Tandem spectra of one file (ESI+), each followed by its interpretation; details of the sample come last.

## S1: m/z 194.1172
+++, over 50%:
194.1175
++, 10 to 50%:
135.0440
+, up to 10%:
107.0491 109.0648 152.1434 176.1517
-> Composition C11H16NO2+; not identified further. Confidence 1.00. Elutes at 3.8 min.
Assigned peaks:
  194.1175 = C11H16NO2+ (precursor)
  135.0440 = C8H7O2+ (loss of C3H9N)
  109.0648 = C7H9O+ (loss of C4H7NO)
  107.0491 = C7H7O+ (loss of C4H9NO)

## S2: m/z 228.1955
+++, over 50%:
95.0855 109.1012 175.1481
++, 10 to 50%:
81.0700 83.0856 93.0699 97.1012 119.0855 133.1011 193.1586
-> Composition C13H26NO2+; not identified further. Likely class: Fatty Acyls. Confidence 1.00. Elutes at 3.8 min.
Assigned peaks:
  193.1586 = C13H21O+ (loss of H2O + NH3)
  175.1481 = C13H19+ (loss of 2 H2O + NH3)
  133.1011 = C10H13+ (loss of C3H13NO2)
  119.0855 = C9H11+ (loss of C4H15NO2)
  109.1012 = C8H13+ (loss of C5H13NO2)
  97.1012 = C7H13+ (loss of C6H13NO2)
  95.0855 = C7H11+ (loss of C6H15NO2)
  93.0699 = C7H9+ (loss of C6H17NO2)
  83.0856 = C6H11+ (loss of C7H15NO2)
  81.0700 = C6H9+ (loss of C7H17NO2)

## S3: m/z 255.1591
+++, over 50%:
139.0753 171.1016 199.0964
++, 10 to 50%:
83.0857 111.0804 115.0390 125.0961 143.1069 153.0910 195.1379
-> Composition C14H23O4+; not identified further. Confidence 0.93. Elutes at 3.8 min.
Assigned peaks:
  199.0964 = C10H15O4+ (loss of C4H8)
  195.1379 = C12H19O2+ (loss of C2H4O2)
  171.1016 = C9H15O3+ (loss of C5H8O)
  153.0910 = C9H13O2+ (loss of C5H10O2)
  143.1069 = C8H15O2+ (loss of C6H8O2)
  139.0753 = C8H11O2+ (loss of C6H12O2)
  125.0961 = C8H13O+ (loss of C6H10O3)
  115.0390 = C5H7O3+ (loss of C9H16O)
  111.0804 = C7H11O+ (loss of C7H12O3)
  83.0857 = C6H11+ (loss of C8H12O4)

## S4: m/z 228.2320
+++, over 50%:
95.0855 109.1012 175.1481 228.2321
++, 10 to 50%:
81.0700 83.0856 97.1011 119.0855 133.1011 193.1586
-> Composition C14H30NO+; not identified further. Confidence 0.97. Elutes at 3.8 min.
Assigned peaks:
  228.2321 = C14H30NO+ (precursor)
  109.1012 = C8H13+ (loss of C6H17NO)
  97.1011 = C7H13+ (loss of C7H17NO)
  95.0855 = C7H11+ (loss of C7H19NO)
  83.0856 = C6H11+ (loss of C8H19NO)
  81.0700 = C6H9+ (loss of C8H21NO)

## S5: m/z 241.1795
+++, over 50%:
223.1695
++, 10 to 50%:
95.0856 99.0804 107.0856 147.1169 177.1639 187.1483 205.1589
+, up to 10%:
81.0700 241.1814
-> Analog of FA 18:2;O; mass difference -56.0626, -C4H8. Likely C14H24O3, observed as [M+H]+. Suggests C4H8 fewer (shorter chain). The formula is firmer than the structure. Elutes at 3.9 min.
Assigned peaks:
  241.1814 = C14H25O3+ (precursor)
  223.1695 = C14H23O2+ (loss of H2O)
  205.1589 = C14H21O+ (loss of 2 H2O)
  187.1483 = C14H19+ (loss of 3 H2O)
  177.1639 = C13H21+ (loss of CH2O2 + H2O)
  147.1169 = C11H15+ (loss of C3H10O3)
  107.0856 = C8H11+ (loss of C6H14O3)
  99.0804 = C6H11O+ (loss of C8H14O2)
  95.0856 = C7H11+ (loss of C7H14O3)
  81.0700 = C6H9+ (loss of C8H16O3)

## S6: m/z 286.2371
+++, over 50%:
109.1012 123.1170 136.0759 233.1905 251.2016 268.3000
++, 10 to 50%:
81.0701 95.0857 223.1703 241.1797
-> Composition C16H32NO3+; not identified further. Confidence 0.99. Elutes at 3.9 min.
Assigned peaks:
  251.2016 = C16H27O2+ (loss of H2O + NH3)
  241.1797 = C14H25O3+ (loss of C2H7N)
  233.1905 = C16H25O+ (loss of 2 H2O + NH3)
  223.1703 = C14H23O2+ (loss of C2H9NO)
  123.1170 = C9H15+ (loss of C7H17NO3)
  109.1012 = C8H13+ (loss of C8H19NO3)
  95.0857 = C7H11+ (loss of C9H21NO3)
  81.0701 = C6H9+

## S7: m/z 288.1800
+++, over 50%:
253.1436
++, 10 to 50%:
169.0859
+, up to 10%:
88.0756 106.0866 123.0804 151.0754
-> Ion C14H26NO5+, likely [M+NH4]+ of C14H22O5; structure open. Confidence 0.83. Elutes at 4.0 min.
Assigned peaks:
  253.1436 = C14H21O4+ (loss of H2O + NH3)
  169.0859 = C9H13O3+ (loss of C5H13NO2)
  151.0754 = C9H11O2+ (loss of C5H15NO3)
  123.0804 = C8H11O+ (loss of C6H15NO4)

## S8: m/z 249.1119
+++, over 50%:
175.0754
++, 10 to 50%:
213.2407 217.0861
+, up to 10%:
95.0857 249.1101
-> Composition C14H17O4+; not identified further. Confidence 1.00. Elutes at 4.0 min.
Assigned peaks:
  249.1101 = C14H17O4+ (precursor)
  217.0861 = C13H13O3+ (loss of CH4O)
  175.0754 = C11H11O2+ (loss of C3H6O2)

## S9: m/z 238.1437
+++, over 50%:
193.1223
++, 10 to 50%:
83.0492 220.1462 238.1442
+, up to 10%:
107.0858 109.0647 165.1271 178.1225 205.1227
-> Composition C13H20NO3+; not identified further. Confidence 0.96. Elutes at 4.1 min.
Assigned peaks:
  238.1442 = C13H20NO3+ (precursor)
  193.1223 = C12H17O2+ (loss of CH3NO)
  178.1225 = C11H16NO+ (loss of C2H4O2)
  165.1271 = C11H17O+ (loss of C2H3NO2)
  107.0858 = C8H11+ (loss of C5H9NO3)
  83.0492 = C5H7O+ (loss of C8H13NO2)

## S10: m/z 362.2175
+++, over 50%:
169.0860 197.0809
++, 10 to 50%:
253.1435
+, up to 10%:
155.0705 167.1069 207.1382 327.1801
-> Ion C17H32NO7+, likely [M+NH4]+ of C17H28O7; structure open. Confidence 0.83. Elutes at 4.1 min.
Assigned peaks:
  327.1801 = C17H27O6+ (loss of H2O + NH3)
  253.1435 = C14H21O4+ (loss of C3H11NO3)
  197.0809 = C10H13O4+ (loss of C7H19NO3)
  169.0860 = C9H13O3+ (loss of C8H19NO4)
  167.1069 = C10H15O2+ (loss of C7H17NO5)

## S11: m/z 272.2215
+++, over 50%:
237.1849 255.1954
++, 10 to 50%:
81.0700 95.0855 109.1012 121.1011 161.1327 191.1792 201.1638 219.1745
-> Composition C15H30NO3+; not identified further. Confidence 1.00. Elutes at 4.2 min.
Assigned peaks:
  255.1954 = C15H27O3+ (loss of NH3)
  237.1849 = C15H25O2+ (loss of H2O + NH3)
  219.1745 = C15H23O+ (loss of 2 H2O + NH3)
  201.1638 = C15H21+ (loss of H9NO3)
  191.1792 = C14H23+ (loss of CH7NO3)
  161.1327 = C12H17+ (loss of C3H13NO3)
  121.1011 = C9H13+ (loss of C6H17NO3)
  109.1012 = C8H13+ (loss of C7H17NO3)
  95.0855 = C7H11+ (loss of C8H19NO3)
  81.0700 = C6H9+ (loss of C9H21NO3)

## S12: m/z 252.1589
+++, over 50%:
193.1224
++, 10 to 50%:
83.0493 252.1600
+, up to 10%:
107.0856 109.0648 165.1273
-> Composition C14H22NO3+; not identified further. Confidence 0.99. Elutes at 4.3 min.
Assigned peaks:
  252.1600 = C14H22NO3+ (precursor)
  193.1224 = C12H17O2+ (loss of C2H5NO)
  165.1273 = C11H17O+ (loss of C3H5NO2)
  83.0493 = C5H7O+ (loss of C9H15NO2)

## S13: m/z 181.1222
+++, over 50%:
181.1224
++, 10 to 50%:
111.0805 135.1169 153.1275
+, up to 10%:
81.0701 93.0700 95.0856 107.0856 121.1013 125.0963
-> Composition C11H17O2+; not identified further. Confidence 1.00. Elutes at 4.3 min.
Assigned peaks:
  181.1224 = C11H17O2+ (precursor)
  153.1275 = C10H17O+ (loss of CO)
  135.1169 = C10H15+ (loss of CH2O2)
  125.0963 = C8H13O+ (loss of C3H4O)
  121.1013 = C9H13+ (loss of C2H4O2)
  111.0805 = C7H11O+ (loss of C4H6O)
  107.0856 = C8H11+ (loss of C3H6O2)
  95.0856 = C7H11+ (loss of C4H6O2)
  93.0700 = C7H9+ (loss of C4H8O2)
  81.0701 = C6H9+ (loss of C5H8O2)

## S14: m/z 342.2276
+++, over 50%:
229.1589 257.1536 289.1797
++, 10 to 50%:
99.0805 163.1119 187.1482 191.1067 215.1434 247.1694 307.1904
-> Ion C18H32NO5+, likely [M+NH4]+ of C18H28O5; structure open. Confidence 0.98. Elutes at 4.4 min.
Structure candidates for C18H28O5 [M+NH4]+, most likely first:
  CC=C(C)C1CC=C(C)C(O)CC(=O)CC(OC)C(C)C(=O)O1: 12%
  none of these: 88%
Assigned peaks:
  307.1904 = C18H27O4+ (loss of H2O + NH3)
  289.1797 = C18H25O3+ (loss of 2 H2O + NH3)
  257.1536 = C17H21O2+ (loss of CH11NO3)
  247.1694 = C16H23O2+ (loss of C2H9NO3)
  229.1589 = C16H21O+ (loss of C2H11NO4)
  215.1434 = C15H19O+ (loss of C3H13NO4)
  187.1482 = C14H19+ (loss of C4H13NO5)
  163.1119 = C11H15O+ (loss of C7H17NO4)
  99.0805 = C6H11O+

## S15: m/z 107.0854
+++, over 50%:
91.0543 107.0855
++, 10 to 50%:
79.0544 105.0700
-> Composition C8H11+; not identified further. Confidence 1.00. Elutes at 4.5 min.
Structure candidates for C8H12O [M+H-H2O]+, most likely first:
  2,5-dimethylcyclohexa-2,4-dien-1-ol, CC1=CC=C(C)C(O)C1: 7%
  1,5-dimethylcyclohexa-2,4-dien-1-ol, CC1=CC=CC(C)(O)C1: 6%
  1,4-dimethylcyclohexa-2,4-dien-1-ol, CC1=CCC(C)(O)C=C1: 5%
  none of these: 82%
Assigned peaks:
  107.0855 = C8H11+ (precursor)
  91.0543 = C7H7+ (loss of CH4)
  79.0544 = C6H7+ (loss of C2H4)

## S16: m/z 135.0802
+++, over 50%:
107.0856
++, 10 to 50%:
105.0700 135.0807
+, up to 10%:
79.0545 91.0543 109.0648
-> Composition C9H11O+; not identified further. Confidence 1.00. Elutes at 4.6 min.
Assigned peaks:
  135.0807 = C9H11O+ (precursor)
  109.0648 = C7H9O+ (loss of C2H2)
  107.0856 = C8H11+ (loss of CO)
  105.0700 = C8H9+ (loss of CH2O)
  91.0543 = C7H7+ (loss of C2H4O)

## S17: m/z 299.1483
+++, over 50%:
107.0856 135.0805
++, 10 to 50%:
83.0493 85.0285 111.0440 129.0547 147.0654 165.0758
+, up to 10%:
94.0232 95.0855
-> Ion C15H23O6+, likely [M+H]+ of C15H22O6; structure open. Confidence 0.96. Elutes at 4.6 min.
Structure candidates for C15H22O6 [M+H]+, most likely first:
  Cc1ccc(C2OCC(O)C(C(O)C(O)CO)O2)cc1C: 11%
  Cc1ccc(C2OC(CO)C(O)C(C(O)CO)O2)cc1C: 8%
  Cc1ccc(C2OCC(O)C(C(O)C(O)CO)O2)c(C)c1: 6%
  none of these: 75%
Assigned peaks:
  165.0758 = C6H13O5+ (loss of C9H10O)
  147.0654 = C6H11O4+ (loss of C9H12O2)
  135.0805 = C9H11O+ (loss of C6H12O5)
  129.0547 = C6H9O3+ (loss of C9H14O3)
  111.0440 = C6H7O2+ (loss of C9H16O4)
  107.0856 = C8H11+ (loss of C7H12O6)
  95.0855 = C7H11+
  85.0285 = C4H5O2+
  83.0493 = C5H7O+

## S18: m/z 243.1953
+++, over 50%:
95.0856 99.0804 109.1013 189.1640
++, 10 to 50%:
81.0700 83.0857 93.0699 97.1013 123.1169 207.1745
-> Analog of 12-Hydroxy lauric acid (O=C(O)CCCCCCCCCCCO); mass difference +26.0157, +C2H2. Formula C14H26O3, [M+H]+. The formula is firmer than the structure. Elutes at 4.6 min.
Assigned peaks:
  207.1745 = C14H23O+ (loss of 2 H2O)
  189.1640 = C14H21+ (loss of 3 H2O)
  123.1169 = C9H15+ (loss of C5H12O3)
  109.1013 = C8H13+ (loss of C6H14O3)
  99.0804 = C6H11O+ (loss of C8H16O2)
  97.1013 = C7H13+ (loss of C7H14O3)
  95.0856 = C7H11+ (loss of C7H16O3)
  93.0699 = C7H9+ (loss of C7H18O3)
  83.0857 = C6H11+ (loss of C8H16O3)
  81.0700 = C6H9+ (loss of C8H18O3)

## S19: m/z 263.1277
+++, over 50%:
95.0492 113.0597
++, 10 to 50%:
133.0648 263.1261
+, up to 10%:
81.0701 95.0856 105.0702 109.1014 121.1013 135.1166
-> Composition C15H19O4+; not identified further. Confidence 1.00. Elutes at 4.7 min.
Assigned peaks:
  263.1261 = C15H19O4+ (precursor)
  135.1166 = C10H15+ (loss of C5H4O4)
  133.0648 = C9H9O+ (loss of C6H10O3)
  113.0597 = C6H9O2+ (loss of C9H10O2)
  109.1014 = C8H13+ (loss of C7H6O4)
  105.0702 = C8H9+ (loss of C7H10O4)
  95.0856 = C7H11+ (loss of C8H8O4)
  95.0492 = C6H7O+ (loss of C9H12O3)
  81.0701 = C6H9+ (loss of C9H10O4)

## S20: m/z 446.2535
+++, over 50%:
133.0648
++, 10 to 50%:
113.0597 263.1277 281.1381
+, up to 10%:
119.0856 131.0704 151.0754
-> Ion C25H36NO6+, likely [M+NH4]+ of C25H32O6; structure open. Confidence 0.92. Elutes at 4.8 min.
Structure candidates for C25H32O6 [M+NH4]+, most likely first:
  Cc1ccc(C2OC3COC(c4ccc(C(C)C)cc4)OC3C(C(O)CO)O2)cc1C: 18%
  Cc1ccc(C2OCC3OC(c4ccc(C(C)C)cc4)OC(C(O)CO)C3O2)cc1C: 10%
  Cc1ccc(C2OC(C(O)CO)C3OC(c4ccc(C)c(C)c4)OC(C)C3O2)cc1C: 5%
  none of these: 67%
Assigned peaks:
  281.1381 = C15H21O5+ (loss of C10H15NO)
  263.1277 = C15H19O4+ (loss of C10H17NO2)
  133.0648 = C9H9O+
  131.0704 = C6H11O3+
  119.0856 = C9H11+
  113.0597 = C6H9O2+

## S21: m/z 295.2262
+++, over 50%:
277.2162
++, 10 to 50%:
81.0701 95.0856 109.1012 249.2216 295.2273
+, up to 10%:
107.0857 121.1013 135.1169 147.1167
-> Composition C18H31O3+; not identified further. Confidence 1.00. Elutes at 4.8 min.
Assigned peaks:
  295.2273 = C18H31O3+ (precursor)
  277.2162 = C18H29O2+ (loss of H2O)
  249.2216 = C17H29O+ (loss of CH2O2)
  147.1167 = C11H15+ (loss of C7H16O3)
  135.1169 = C10H15+ (loss of C8H16O3)
  121.1013 = C9H13+ (loss of C9H18O3)
  109.1012 = C8H13+ (loss of C10H18O3)
  107.0857 = C8H11+ (loss of C10H20O3)
  95.0856 = C7H11+
  81.0701 = C6H9+

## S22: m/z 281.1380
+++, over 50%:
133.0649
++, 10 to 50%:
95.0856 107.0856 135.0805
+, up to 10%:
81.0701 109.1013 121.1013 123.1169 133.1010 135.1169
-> Composition C15H21O5+; not identified further. Confidence 0.99. Elutes at 4.8 min.
Assigned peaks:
  135.1169 = C10H15+ (loss of C5H6O5)
  135.0805 = C9H11O+ (loss of C6H10O4)
  133.1010 = C10H13+ (loss of C5H8O5)
  133.0649 = C9H9O+ (loss of C6H12O4)
  123.1169 = C9H15+ (loss of C6H6O5)
  121.1013 = C9H13+ (loss of C6H8O5)
  109.1013 = C8H13+ (loss of C7H8O5)
  107.0856 = C8H11+ (loss of C7H10O5)
  95.0856 = C7H11+ (loss of C8H10O5)
  81.0701 = C6H9+

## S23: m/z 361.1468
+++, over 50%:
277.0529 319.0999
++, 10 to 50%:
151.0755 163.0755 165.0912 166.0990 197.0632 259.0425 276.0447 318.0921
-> Level 4: C20H24O4S | [M+H]+. Elutes at 4.8 min.
Assigned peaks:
  319.0999 = C17H19O4S+ (loss of C3H6)
  318.0921 = C17H18O4S+•
  277.0529 = C14H13O4S+ (loss of C6H12)
  276.0447 = C14H12O4S+•
  259.0425 = C14H11O3S+ (loss of C6H14O)
  197.0632 = C10H13O2S+ (loss of C10H12O2)
  166.0990 = C10H14O2+•
  165.0912 = C10H13O2+ (loss of C10H12O2S)
  163.0755 = C10H11O2+ (loss of C10H14O2S)
  151.0755 = C9H11O2+

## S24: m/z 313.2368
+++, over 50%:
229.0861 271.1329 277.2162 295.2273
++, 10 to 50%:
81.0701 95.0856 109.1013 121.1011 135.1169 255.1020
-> Composition C18H33O4+; not identified further. Confidence 1.00. Elutes at 4.8 min.
Assigned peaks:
  295.2273 = C18H31O3+ (loss of H2O)
  277.2162 = C18H29O2+ (loss of 2 H2O)
  135.1169 = C10H15+ (loss of C8H18O4)
  121.1011 = C9H13+ (loss of C9H20O4)
  109.1013 = C8H13+
  95.0856 = C7H11+
  81.0701 = C6H9+

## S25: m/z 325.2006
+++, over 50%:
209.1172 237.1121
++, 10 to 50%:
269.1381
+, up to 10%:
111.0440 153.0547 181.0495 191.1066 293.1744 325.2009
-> Tentative composition C18H29O5+. Confidence 0.84. Elutes at 4.9 min.
Assigned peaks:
  325.2009 = C18H29O5+ (precursor)
  293.1744 = C17H25O4+ (loss of CH4O)
  269.1381 = C14H21O5+ (loss of C4H8)
  237.1121 = C13H17O4+ (loss of C5H12O)
  209.1172 = C12H17O3+ (loss of C6H12O2)
  191.1066 = C12H15O2+ (loss of C6H14O3)
  181.0495 = C9H9O4+ (loss of C9H20O)
  153.0547 = C8H9O3+ (loss of C10H20O2)
  111.0440 = C6H7O2+

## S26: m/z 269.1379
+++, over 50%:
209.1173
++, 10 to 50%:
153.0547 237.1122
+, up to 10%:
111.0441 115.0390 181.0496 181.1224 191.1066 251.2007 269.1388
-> Composition C14H21O5+; not identified further. Confidence 1.00. Elutes at 4.9 min.
Assigned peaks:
  269.1388 = C14H21O5+ (precursor)
  237.1122 = C13H17O4+ (loss of CH4O)
  209.1173 = C12H17O3+ (loss of C2H4O2)
  191.1066 = C12H15O2+ (loss of C2H6O3)
  181.1224 = C11H17O2+ (loss of C3H4O3)
  181.0496 = C9H9O4+ (loss of C5H12O)
  153.0547 = C8H9O3+ (loss of C6H12O2)
  115.0390 = C5H7O3+ (loss of C9H14O2)
  111.0441 = C6H7O2+ (loss of C8H14O3)

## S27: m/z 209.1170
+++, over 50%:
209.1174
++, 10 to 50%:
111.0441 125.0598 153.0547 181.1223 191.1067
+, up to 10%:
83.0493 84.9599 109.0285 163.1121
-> Composition C12H17O3+; not identified further. Confidence 0.99. Elutes at 4.9 min.
Assigned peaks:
  209.1174 = C12H17O3+ (precursor)
  191.1067 = C12H15O2+ (loss of H2O)
  181.1223 = C11H17O2+ (loss of CO)
  163.1121 = C11H15O+ (loss of CH2O2)
  153.0547 = C8H9O3+ (loss of C4H8)
  125.0598 = C7H9O2+ (loss of C5H8O)
  111.0441 = C6H7O2+ (loss of C6H10O)
  109.0285 = C6H5O2+ (loss of C6H12O)
  83.0493 = C5H7O+ (loss of C7H10O2)

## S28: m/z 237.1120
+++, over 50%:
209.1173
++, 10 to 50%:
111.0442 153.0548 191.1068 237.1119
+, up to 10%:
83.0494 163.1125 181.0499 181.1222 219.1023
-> Composition C13H17O4+; not identified further. Confidence 0.99. Elutes at 4.9 min.
Assigned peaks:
  237.1119 = C13H17O4+ (precursor)
  219.1023 = C13H15O3+ (loss of H2O)
  209.1173 = C12H17O3+ (loss of CO)
  191.1068 = C12H15O2+ (loss of CH2O2)
  181.1222 = C11H17O2+ (loss of C2O2)
  181.0499 = C9H9O4+ (loss of C4H8)
  163.1125 = C11H15O+ (loss of C2H2O3)
  153.0548 = C8H9O3+ (loss of C5H8O)
  111.0442 = C6H7O2+ (loss of C7H10O2)
  83.0494 = C5H7O+ (loss of C8H10O3)

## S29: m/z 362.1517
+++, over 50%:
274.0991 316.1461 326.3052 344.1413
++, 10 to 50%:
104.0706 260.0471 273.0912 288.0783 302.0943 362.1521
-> Ion C20H25ClNO3+, likely [M+H]+ of C20H24ClNO3; structure open. Confidence 0.94. Elutes at 4.9 min.
Assigned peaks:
  362.1521 = C20H25ClNO3+ (precursor)
  344.1413 = C20H23ClNO2+ (loss of H2O)
  316.1461 = C19H23ClNO+ (loss of CH2O2)
  302.0943 = C17H17ClNO2+ (loss of C3H8O)
  288.0783 = C16H15ClNO2+ (loss of C4H10O)
  274.0991 = C16H17ClNO+ (loss of C4H8O2)
  273.0912 = C16H16ClNO+•
  260.0471 = C14H11ClNO2+ (loss of C6H14O)
  104.0706 = C4H10NO2+

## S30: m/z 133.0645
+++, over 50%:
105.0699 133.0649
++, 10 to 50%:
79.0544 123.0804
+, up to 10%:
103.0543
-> Composition C9H9O+; not identified further. Confidence 1.00. Elutes at 5.0 min.
Assigned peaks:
  133.0649 = C9H9O+ (precursor)
  105.0699 = C8H9+ (loss of CO)
  103.0543 = C8H7+ (loss of CH2O)
  79.0544 = C6H7+ (loss of C3H2O)

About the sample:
Organism: Homo sapiens
Acquired on: Q Exactive
Sample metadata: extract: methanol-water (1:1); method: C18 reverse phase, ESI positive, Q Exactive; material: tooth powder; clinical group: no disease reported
Title: phase2 1000 teeth
Accession: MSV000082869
